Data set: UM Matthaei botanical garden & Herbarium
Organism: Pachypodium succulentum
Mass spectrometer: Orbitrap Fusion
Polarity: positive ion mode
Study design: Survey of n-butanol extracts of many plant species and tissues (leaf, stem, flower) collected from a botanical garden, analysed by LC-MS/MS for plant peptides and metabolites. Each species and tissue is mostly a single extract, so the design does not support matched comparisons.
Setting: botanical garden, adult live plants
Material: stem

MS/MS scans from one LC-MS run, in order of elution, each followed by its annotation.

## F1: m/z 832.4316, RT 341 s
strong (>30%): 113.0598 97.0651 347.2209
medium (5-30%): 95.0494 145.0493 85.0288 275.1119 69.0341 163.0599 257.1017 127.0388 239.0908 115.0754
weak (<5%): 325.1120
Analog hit: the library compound | COC1CC(OC2CCC3(C)C(=CCC4C3CCC3(C)C(C5=CC(=O)OC5)CCC43O)C2)OC(C)C1OC1OC(COC2OC(CO)C(O)C(O)C2O)C(O)C(O)C1O | [M+NH4]+ | delta -26.0157 | -C2H2. 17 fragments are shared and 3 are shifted. That gives C40H62O17 ([M+NH4]+). Likely change: C2H2 fewer. Treat the relationship as a lead only.
Peak formulas, by exact mass: 69.0341 C4H5O+ | 85.0288 C4H5O2+ | 95.0494 C6H7O+ | 97.0651 C6H9O+ | 113.0598 C6H9O2+ | 127.0388 C6H7O3+ | 163.0599 C6H11O5+ | 239.0908 C12H15O5+ | 257.1017 C12H17O6+ | 275.1119 C12H19O7+ | 325.1120 C12H21O10+ | 347.2209 C21H31O4+

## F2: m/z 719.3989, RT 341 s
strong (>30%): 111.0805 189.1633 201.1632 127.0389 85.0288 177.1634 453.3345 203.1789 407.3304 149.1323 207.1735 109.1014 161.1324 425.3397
The ion is C39H59O12+.
Peak formulas, by exact mass: 85.0288 C4H5O2+ | 109.1014 C8H13+ | 111.0805 C7H11O+ | 127.0389 C6H7O3+ | 149.1323 C11H17+ | 161.1324 C12H17+ | 177.1634 C13H21+ | 189.1633 C14H21+ | 201.1632 C15H21+ | 203.1789 C15H23+ | 207.1735 C14H23O+ | 407.3304 C29H43O+ | 425.3397 C29H45O2+ | 453.3345 C30H45O3+

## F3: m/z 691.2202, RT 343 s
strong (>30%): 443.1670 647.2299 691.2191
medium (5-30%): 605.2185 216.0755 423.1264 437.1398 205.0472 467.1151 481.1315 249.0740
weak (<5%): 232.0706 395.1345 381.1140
Ion C31H40NaO16+, likely [M+Na]+ of C31H40O16; structure open.
Peak formulas, by exact mass: 205.0472 C9H10NaO4+ | 216.0755 C11H13NaO3+• | 249.0740 C11H14NaO5+ | 437.1398 C19H26NaO10+ | 443.1670 C22H28NaO8+ | 467.1151 C19H24NaO12+ | 605.2185 C28H38NaO13+ (C3H2O3 lost) | 647.2299 C30H40NaO14+ (CO2 lost) | 691.2191 C31H40NaO16+ (precursor)

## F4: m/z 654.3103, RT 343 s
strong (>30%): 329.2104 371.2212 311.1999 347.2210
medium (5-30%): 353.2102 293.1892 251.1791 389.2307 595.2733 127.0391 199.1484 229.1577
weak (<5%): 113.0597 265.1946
Ion C32H48NO13+, likely [M+NH4]+ of C32H44O13; structure open. Class: Steroids and steroid derivatives.
Peak formulas, by exact mass: 113.0597 C6H9O2+ | 127.0391 C6H7O3+ | 199.1484 C15H19+ | 229.1577 C16H21O+ | 251.1791 C19H23+ | 265.1946 C20H25+ | 293.1892 C21H25O+ | 311.1999 C21H27O2+ | 329.2104 C21H29O3+ | 347.2210 C21H31O4+ | 353.2102 C23H29O3+ | 371.2212 C23H31O4+ | 389.2307 C23H33O5+ | 595.2733 C30H43O12+ (C2H5NO lost)

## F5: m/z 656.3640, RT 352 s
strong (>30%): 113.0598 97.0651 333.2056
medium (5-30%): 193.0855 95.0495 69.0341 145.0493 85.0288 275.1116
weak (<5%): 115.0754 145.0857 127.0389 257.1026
Ion C33H54NO12+, likely [M+NH4]+ of C33H50O12; structure open.
Peak formulas, by exact mass: 69.0341 C4H5O+ | 85.0288 C4H5O2+ | 95.0495 C6H7O+ | 97.0651 C6H9O+ | 113.0598 C6H9O2+ | 115.0754 C6H11O2+ | 145.0857 C7H13O3+ | 193.0855 C11H13O3+ | 275.1116 C12H19O7+ | 333.2056 C20H29O4+

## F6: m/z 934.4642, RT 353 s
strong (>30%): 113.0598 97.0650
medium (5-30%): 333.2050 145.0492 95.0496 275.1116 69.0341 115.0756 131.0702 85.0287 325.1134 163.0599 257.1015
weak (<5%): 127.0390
Ion C44H72NO20+, likely [M+NH4]+ of C44H68O20; structure open.
Peak formulas, by exact mass: 69.0341 C4H5O+ | 85.0287 C4H5O2+ | 95.0496 C6H7O+ | 97.0650 C6H9O+ | 113.0598 C6H9O2+ | 115.0756 C6H11O2+ | 127.0390 C6H7O3+ | 131.0702 C6H11O3+ | 163.0599 C6H11O5+ | 257.1015 C12H17O6+ | 275.1116 C12H19O7+ | 325.1134 C12H21O10+ | 333.2050 C20H29O4+

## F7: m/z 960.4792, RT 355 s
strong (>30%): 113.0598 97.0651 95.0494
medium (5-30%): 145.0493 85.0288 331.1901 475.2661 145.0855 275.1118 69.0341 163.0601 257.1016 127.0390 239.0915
Ion C46H74NO20+, likely [M+NH4]+ of C46H70O20; structure open. Class: Organooxygen compounds.
Peak formulas, by exact mass: 69.0341 C4H5O+ | 85.0288 C4H5O2+ | 95.0494 C6H7O+ | 97.0651 C6H9O+ | 113.0598 C6H9O2+ | 127.0390 C6H7O3+ | 145.0855 C7H13O3+ | 163.0601 C6H11O5+ | 239.0915 C12H15O5+ | 257.1016 C12H17O6+ | 275.1118 C12H19O7+ | 331.1901 C20H27O4+

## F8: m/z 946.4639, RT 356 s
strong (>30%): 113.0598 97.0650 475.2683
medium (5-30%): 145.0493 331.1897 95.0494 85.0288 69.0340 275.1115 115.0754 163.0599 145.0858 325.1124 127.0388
Ion C45H72NO20+, likely [M+NH4]+ of C45H68O20; structure open. Class: Organooxygen compounds.
Peak formulas, by exact mass: 69.0340 C4H5O+ | 85.0288 C4H5O2+ | 95.0494 C6H7O+ | 97.0650 C6H9O+ | 113.0598 C6H9O2+ | 115.0754 C6H11O2+ | 127.0388 C6H7O3+ | 145.0858 C7H13O3+ | 163.0599 C6H11O5+ | 275.1115 C12H19O7+ | 325.1124 C12H21O10+ | 331.1897 C20H27O4+ | 475.2683 C27H39O7+

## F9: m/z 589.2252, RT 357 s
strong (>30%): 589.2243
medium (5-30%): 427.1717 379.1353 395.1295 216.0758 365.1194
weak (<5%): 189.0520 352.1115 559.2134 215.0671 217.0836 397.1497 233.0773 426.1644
Ion C28H38NaO12+, likely [M+Na]+ of C28H38O12; structure open.
Peak formulas, by exact mass: 189.0520 C9H10NaO3+ | 215.0671 C11H12NaO3+ | 216.0758 C11H13NaO3+• | 217.0836 C11H14NaO3+ | 233.0773 C11H14NaO4+ | 352.1115 C15H21NaO8+• | 365.1194 C16H22NaO8+ | 379.1353 C17H24NaO8+ | 395.1295 C17H24NaO9+ | 397.1497 C19H25O9+ | 427.1717 C22H28NaO7+ | 559.2134 C27H36NaO11+ (CH2O lost) | 589.2243 C28H38NaO12+ (precursor)

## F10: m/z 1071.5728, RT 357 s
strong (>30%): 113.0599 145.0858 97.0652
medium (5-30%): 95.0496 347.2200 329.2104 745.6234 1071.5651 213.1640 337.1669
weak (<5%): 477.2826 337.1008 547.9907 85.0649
The ion is C54H87O21+.
Peak formulas, by exact mass: 85.0649 C5H9O+ | 95.0496 C6H7O+ | 97.0652 C6H9O+ | 113.0599 C6H9O2+ | 145.0858 C7H13O3+ | 213.1640 C16H21+ | 329.2104 C21H29O3+ | 347.2200 C21H31O4+ | 477.2826 C27H41O7+ | 1071.5651 C54H87O21+ (precursor)

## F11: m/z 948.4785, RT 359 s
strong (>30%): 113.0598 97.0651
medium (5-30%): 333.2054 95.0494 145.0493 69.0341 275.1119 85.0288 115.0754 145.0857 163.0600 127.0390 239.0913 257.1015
Ion C45H74NO20+, likely [M+NH4]+ of C45H70O20; structure open. Class: Organooxygen compounds.
Peak formulas, by exact mass: 69.0341 C4H5O+ | 85.0288 C4H5O2+ | 95.0494 C6H7O+ | 97.0651 C6H9O+ | 113.0598 C6H9O2+ | 115.0754 C6H11O2+ | 127.0390 C6H7O3+ | 145.0857 C7H13O3+ | 163.0600 C6H11O5+ | 239.0913 C12H15O5+ | 257.1015 C12H17O6+ | 275.1119 C12H19O7+ | 333.2054 C20H29O4+

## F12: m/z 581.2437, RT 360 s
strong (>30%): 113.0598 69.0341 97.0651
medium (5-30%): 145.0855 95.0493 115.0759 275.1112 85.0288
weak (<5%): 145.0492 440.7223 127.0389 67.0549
Level 4: C25H41O15+.
Peak formulas, by exact mass: 69.0341 C4H5O+ | 85.0288 C4H5O2+ | 95.0493 C6H7O+ | 97.0651 C6H9O+ | 113.0598 C6H9O2+ | 115.0759 C6H11O2+ | 127.0389 C6H7O3+ | 145.0855 C7H13O3+ | 275.1112 C12H19O7+

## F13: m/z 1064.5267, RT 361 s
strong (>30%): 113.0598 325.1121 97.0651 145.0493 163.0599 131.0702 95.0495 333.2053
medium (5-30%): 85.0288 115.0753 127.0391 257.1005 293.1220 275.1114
Ion C50H82NO23+, likely [M+NH4]+ of C50H78O23; structure open.
Peak formulas, by exact mass: 85.0288 C4H5O2+ | 95.0495 C6H7O+ | 97.0651 C6H9O+ | 113.0598 C6H9O2+ | 115.0753 C6H11O2+ | 127.0391 C6H7O3+ | 131.0702 C6H11O3+ | 163.0599 C6H11O5+ | 257.1005 C12H17O6+ | 275.1114 C12H19O7+ | 293.1220 C12H21O8+ | 325.1121 C12H21O10+ | 333.2053 C20H29O4+

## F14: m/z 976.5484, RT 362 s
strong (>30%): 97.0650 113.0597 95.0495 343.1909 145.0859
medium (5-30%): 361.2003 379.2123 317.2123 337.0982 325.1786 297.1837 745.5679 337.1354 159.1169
Ion C48H82NO19+, likely [M+NH4]+ of C48H78O19; structure open. Class: Steroids and steroid derivatives.
Peak formulas, by exact mass: 95.0495 C6H7O+ | 97.0650 C6H9O+ | 113.0597 C6H9O2+ | 145.0859 C7H13O3+ | 159.1169 C12H15+ | 297.1837 C20H25O2+ | 317.2123 C20H29O3+ | 325.1786 C21H25O3+ | 337.0982 C9H21O13+ | 343.1909 C21H27O4+ | 361.2003 C21H29O5+ | 379.2123 C21H31O6+

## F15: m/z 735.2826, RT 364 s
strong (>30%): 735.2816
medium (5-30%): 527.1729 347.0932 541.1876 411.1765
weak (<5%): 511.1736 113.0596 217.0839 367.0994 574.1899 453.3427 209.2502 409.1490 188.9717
Ion C34H48NaO16+, likely [M+Na]+ of C34H48O16; structure open.
Peak formulas, by exact mass: 113.0596 C6H9O2+ | 217.0839 C11H14NaO3+ | 347.0932 C12H20NaO10+ | 367.0994 C15H20NaO9+ | 409.1490 C20H25O9+ | 411.1765 C22H28NaO6+ | 527.1729 C22H32NaO13+ | 541.1876 C23H34NaO13+ | 574.1899 C25H34O15+• | 735.2816 C34H48NaO16+ (precursor)

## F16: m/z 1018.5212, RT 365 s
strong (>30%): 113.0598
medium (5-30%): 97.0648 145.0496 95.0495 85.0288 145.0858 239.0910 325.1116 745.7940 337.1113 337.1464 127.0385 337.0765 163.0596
Ion C49H80NO21+, likely [M+NH4]+ of C49H76O21; structure open. Class: Steroids and steroid derivatives.
Peak formulas, by exact mass: 85.0288 C4H5O2+ | 95.0495 C6H7O+ | 97.0648 C6H9O+ | 113.0598 C6H9O2+ | 127.0385 C6H7O3+ | 145.0858 C7H13O3+ | 163.0596 C6H11O5+ | 239.0910 C12H15O5+ | 325.1116 C12H21O10+ | 337.0765 C12H17O11+ | 337.1113 C13H21O10+

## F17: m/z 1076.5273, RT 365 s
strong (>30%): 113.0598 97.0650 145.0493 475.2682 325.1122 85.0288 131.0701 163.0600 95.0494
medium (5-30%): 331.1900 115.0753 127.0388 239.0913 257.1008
Ion C51H82NO23+, likely [M+NH4]+ of C51H78O23; structure open. Class: Organooxygen compounds.
Peak formulas, by exact mass: 85.0288 C4H5O2+ | 95.0494 C6H7O+ | 97.0650 C6H9O+ | 113.0598 C6H9O2+ | 115.0753 C6H11O2+ | 127.0388 C6H7O3+ | 131.0701 C6H11O3+ | 163.0600 C6H11O5+ | 239.0913 C12H15O5+ | 257.1008 C12H17O6+ | 325.1122 C12H21O10+ | 331.1900 C20H27O4+ | 475.2682 C27H39O7+

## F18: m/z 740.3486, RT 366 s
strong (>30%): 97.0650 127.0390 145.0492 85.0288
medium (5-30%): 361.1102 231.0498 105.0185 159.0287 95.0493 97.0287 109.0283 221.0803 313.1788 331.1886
The ion is C36H54NO15+.
Peak formulas, by exact mass: 85.0288 C4H5O2+ | 95.0493 C6H7O+ | 97.0287 C5H5O2+ | 97.0650 C6H9O+ | 105.0185 C3H5O4+ | 109.0283 C6H5O2+ | 127.0390 C6H7O3+ | 159.0287 C6H7O5+ | 221.0803 C12H13O4+ | 231.0498 C9H11O7+ | 313.1788 C20H25O3+ | 331.1886 C20H27O4+ | 361.1102 C25H15NO2+•

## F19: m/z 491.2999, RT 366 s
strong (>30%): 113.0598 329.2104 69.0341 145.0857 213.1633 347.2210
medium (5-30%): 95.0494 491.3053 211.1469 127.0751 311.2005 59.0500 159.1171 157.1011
The ion is C28H43O7+.
Candidates for C28H42O7 [M+H]+, with the chance of each: COC1CC(OC2CCC3(C)C(=CCC4C3CCC3(C)C5C6COC43OC5CO6)C2)OC(C)C1O, p=18% | none of these, p=82%
Peak formulas, by exact mass: 59.0500 C3H7O+ | 69.0341 C4H5O+ | 95.0494 C6H7O+ | 113.0598 C6H9O2+ | 127.0751 C7H11O2+ | 145.0857 C7H13O3+ | 157.1011 C12H13+ | 159.1171 C12H15+ | 213.1633 C16H21+ | 311.2005 C21H27O2+ | 329.2104 C21H29O3+ | 347.2210 C21H31O4+ | 491.3053 C28H43O7+ (precursor)

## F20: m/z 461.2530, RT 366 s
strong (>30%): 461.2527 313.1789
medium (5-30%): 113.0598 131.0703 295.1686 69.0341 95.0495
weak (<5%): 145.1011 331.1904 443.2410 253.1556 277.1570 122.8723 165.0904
The ion is C26H37O7+.
Peak formulas, by exact mass: 69.0341 C4H5O+ | 95.0495 C6H7O+ | 113.0598 C6H9O2+ | 131.0703 C6H11O3+ | 145.1011 C11H13+ | 165.0904 C10H13O2+ | 295.1686 C20H23O2+ | 313.1789 C20H25O3+ | 331.1904 C20H27O4+ | 443.2410 C26H35O6+ (H2O lost) | 461.2527 C26H37O7+ (precursor)

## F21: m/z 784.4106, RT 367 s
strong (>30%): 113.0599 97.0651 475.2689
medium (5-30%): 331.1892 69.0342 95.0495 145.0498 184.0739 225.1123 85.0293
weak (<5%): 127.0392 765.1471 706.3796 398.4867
Ion C39H62NO15+, likely [M+NH4]+ of C39H58O15; structure open.
Peak formulas, by exact mass: 69.0342 C4H5O+ | 85.0293 C4H5O2+ | 95.0495 C6H7O+ | 97.0651 C6H9O+ | 113.0599 C6H9O2+ | 127.0392 C6H7O3+ | 225.1123 C12H17O4+ | 331.1892 C20H27O4+ | 475.2689 C27H39O7+ | 706.3796 C37H56NO12+ (C2H6O3 lost)

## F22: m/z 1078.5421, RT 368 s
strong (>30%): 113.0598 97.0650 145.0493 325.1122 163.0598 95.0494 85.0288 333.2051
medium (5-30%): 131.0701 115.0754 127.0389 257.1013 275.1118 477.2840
Ion C51H84NO23+, likely [M+NH4]+ of C51H80O23; structure open.
Peak formulas, by exact mass: 85.0288 C4H5O2+ | 95.0494 C6H7O+ | 97.0650 C6H9O+ | 113.0598 C6H9O2+ | 115.0754 C6H11O2+ | 127.0389 C6H7O3+ | 131.0701 C6H11O3+ | 163.0598 C6H11O5+ | 257.1013 C12H17O6+ | 275.1118 C12H19O7+ | 325.1122 C12H21O10+ | 333.2051 C20H29O4+ | 477.2840 C27H41O7+

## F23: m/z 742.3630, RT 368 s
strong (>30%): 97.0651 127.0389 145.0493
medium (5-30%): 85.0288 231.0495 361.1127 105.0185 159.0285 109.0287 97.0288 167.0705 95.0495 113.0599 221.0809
Ion C36H56NO15+, likely [M+NH4]+ of C36H52O15; structure open.
Peak formulas, by exact mass: 85.0288 C4H5O2+ | 95.0495 C6H7O+ | 97.0288 C5H5O2+ | 97.0651 C6H9O+ | 105.0185 C3H5O4+ | 109.0287 C6H5O2+ | 113.0599 C6H9O2+ | 127.0389 C6H7O3+ | 159.0285 C6H7O5+ | 167.0705 C9H11O3+ | 221.0809 C12H13O4+ | 231.0495 C9H11O7+ | 361.1127 C15H21O10+

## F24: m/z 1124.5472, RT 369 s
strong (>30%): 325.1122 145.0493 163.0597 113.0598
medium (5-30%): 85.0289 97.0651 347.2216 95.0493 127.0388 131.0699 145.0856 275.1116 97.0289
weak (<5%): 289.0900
Ion C52H86NO25+, likely [M+NH4]+ of C52H82O25; structure open.
Peak formulas, by exact mass: 85.0289 C4H5O2+ | 95.0493 C6H7O+ | 97.0289 C5H5O2+ | 97.0651 C6H9O+ | 113.0598 C6H9O2+ | 127.0388 C6H7O3+ | 131.0699 C6H11O3+ | 145.0856 C7H13O3+ | 163.0597 C6H11O5+ | 275.1116 C12H19O7+ | 325.1122 C12H21O10+ | 347.2216 C21H31O4+

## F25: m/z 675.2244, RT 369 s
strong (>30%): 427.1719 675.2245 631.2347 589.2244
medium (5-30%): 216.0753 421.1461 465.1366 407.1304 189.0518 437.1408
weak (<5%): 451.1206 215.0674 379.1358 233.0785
Ion C31H40NaO15+, likely [M+Na]+ of C31H40O15; structure open.
Peak formulas, by exact mass: 189.0518 C9H10NaO3+ | 216.0753 C11H13NaO3+• | 407.1304 C18H24NaO9+ | 421.1461 C19H26NaO9+ | 427.1719 C22H28NaO7+ | 437.1408 C19H26NaO10+ | 451.1206 C19H24NaO11+ | 589.2244 C28H38NaO12+ (C3H2O3 lost) | 631.2347 C30H40NaO13+ (CO2 lost) | 675.2245 C31H40NaO15+ (precursor)

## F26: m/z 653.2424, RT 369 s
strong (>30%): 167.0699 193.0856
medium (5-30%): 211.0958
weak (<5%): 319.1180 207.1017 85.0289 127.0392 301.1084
The ion is C31H41O15+.
Peak formulas, by exact mass: 167.0699 C9H11O3+ | 193.0856 C11H13O3+ | 207.1017 C12H15O3+ | 211.0958 C11H15O4+ | 319.1180 C17H19O6+

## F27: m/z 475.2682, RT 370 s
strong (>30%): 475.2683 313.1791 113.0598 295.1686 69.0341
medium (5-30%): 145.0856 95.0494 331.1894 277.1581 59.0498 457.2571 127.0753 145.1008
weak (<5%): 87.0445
The ion is C27H39O7+. Co-elutes with F21, which gives this ion as a fragment: possibly formed in the source.
Peak formulas, by exact mass: 59.0498 C3H7O+ | 69.0341 C4H5O+ | 87.0445 C4H7O2+ | 95.0494 C6H7O+ | 113.0598 C6H9O2+ | 127.0753 C7H11O2+ | 145.0856 C7H13O3+ | 145.1008 C11H13+ | 295.1686 C20H23O2+ | 313.1791 C20H25O3+ | 331.1894 C20H27O4+ | 457.2571 C27H37O6+ (H2O lost) | 475.2683 C27H39O7+ (precursor)

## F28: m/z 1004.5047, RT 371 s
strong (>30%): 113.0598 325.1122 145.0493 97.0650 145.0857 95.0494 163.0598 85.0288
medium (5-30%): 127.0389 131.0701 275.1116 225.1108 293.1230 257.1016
Ion C48H78NO21+, likely [M+NH4]+ of C48H74O21; structure open. Class: Steroids and steroid derivatives.
Peak formulas, by exact mass: 85.0288 C4H5O2+ | 95.0494 C6H7O+ | 97.0650 C6H9O+ | 113.0598 C6H9O2+ | 127.0389 C6H7O3+ | 131.0701 C6H11O3+ | 145.0857 C7H13O3+ | 163.0598 C6H11O5+ | 225.1108 C12H17O4+ | 257.1016 C12H17O6+ | 275.1116 C12H19O7+ | 293.1230 C12H21O8+ | 325.1122 C12H21O10+

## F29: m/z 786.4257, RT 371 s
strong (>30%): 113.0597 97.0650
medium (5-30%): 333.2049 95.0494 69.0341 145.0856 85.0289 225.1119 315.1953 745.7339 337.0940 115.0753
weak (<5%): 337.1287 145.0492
Ion C39H64NO15+, likely [M+NH4]+ of C39H60O15; structure open.
Peak formulas, by exact mass: 69.0341 C4H5O+ | 85.0289 C4H5O2+ | 95.0494 C6H7O+ | 97.0650 C6H9O+ | 113.0597 C6H9O2+ | 115.0753 C6H11O2+ | 145.0856 C7H13O3+ | 225.1119 C12H17O4+ | 315.1953 C20H27O3+ | 333.2049 C20H29O4+ | 337.1287 C17H21O7+

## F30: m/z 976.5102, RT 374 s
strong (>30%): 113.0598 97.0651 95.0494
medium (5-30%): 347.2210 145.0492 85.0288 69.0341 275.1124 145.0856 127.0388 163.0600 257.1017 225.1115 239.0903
Ion C47H78NO20+, likely [M+NH4]+ of C47H74O20; structure open.
Peak formulas, by exact mass: 69.0341 C4H5O+ | 85.0288 C4H5O2+ | 95.0494 C6H7O+ | 97.0651 C6H9O+ | 113.0598 C6H9O2+ | 127.0388 C6H7O3+ | 145.0856 C7H13O3+ | 163.0600 C6H11O5+ | 225.1115 C12H17O4+ | 239.0903 C12H15O5+ | 257.1017 C12H17O6+ | 275.1124 C12H19O7+ | 347.2210 C21H31O4+
